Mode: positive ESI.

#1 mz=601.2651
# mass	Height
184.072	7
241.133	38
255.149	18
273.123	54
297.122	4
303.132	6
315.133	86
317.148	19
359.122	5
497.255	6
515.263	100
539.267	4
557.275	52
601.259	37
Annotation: Likely formula C33H36N4O7 ([M+H]+, ion C33H37N4O7+). Likely class: Tetrapyrroles and derivatives. tR 7.3 min.
Annotated peaks: 241.133 = C15H17N2O+; 255.149 = C16H19N2O+; 273.123 = C15H17N2O3+; 297.122 = C17H17N2O3+; 303.132 = C16H19N2O4+; 315.133 = C17H19N2O4+; 317.148 = C17H21N2O4+; 359.122 = C18H19N2O6+; 515.263 = C30H35N4O4+ loss of C3H2O3; 557.275 = C32H37N4O5+ loss of CO2; 601.259 = precursor

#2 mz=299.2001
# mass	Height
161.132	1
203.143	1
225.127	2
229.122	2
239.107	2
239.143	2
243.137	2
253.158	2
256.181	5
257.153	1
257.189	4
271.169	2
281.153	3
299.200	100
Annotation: Composition C20H27O2+; not identified further. tR 7.4 min.
Annotated peaks: 161.132 = C12H17+; 203.143 = C14H19O+ loss of C6H8O; 225.127 = C16H17O+ loss of C4H10O; 229.122 = C15H17O2+ loss of C5H10; 239.143 = C17H19O+ loss of C3H8O; 243.137 = C16H19O2+ loss of C4H8; 253.158 = C18H21O+ loss of C2H6O; 256.181 = C18H24O+•; 257.153 = C17H21O2+ loss of C3H6; 257.189 = C18H25O+ loss of C2H2O; 271.169 = C18H23O2+ loss of C2H4; 299.200 = precursor
Ranked candidates for C20H26O2 [M+H]+: CC(=O)C1=CCC2C3CCC4=CC(=O)CCC4C3CCC12C, p=22%; C=C1CC2(CC)C(=O)CCC2C2CCC3=CC(=O)CCC3C12, p=5%; CC(=O)C1CCC2C3CCC4=CC(=O)CC4(C)C3=CCC12C, p=3%; other, p=70%

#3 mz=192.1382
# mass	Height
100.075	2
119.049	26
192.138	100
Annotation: Composition C12H18NO+; not identified further. Likely class: Benzene and substituted derivatives. tR 7.1 min.
Annotated peaks: 100.075 = C5H10NO+ loss of C7H8; 119.049 = C8H7O+ loss of C4H11N; 192.138 = precursor

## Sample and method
Source given for the study: environmental samples
Instrument: LTQ Orbitrap Elite
Material: seawater dissolved organic matter
Extract: PPL solid-phase extraction
Method: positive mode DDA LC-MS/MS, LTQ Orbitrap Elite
Setting: coastal pier, diel sampling
Data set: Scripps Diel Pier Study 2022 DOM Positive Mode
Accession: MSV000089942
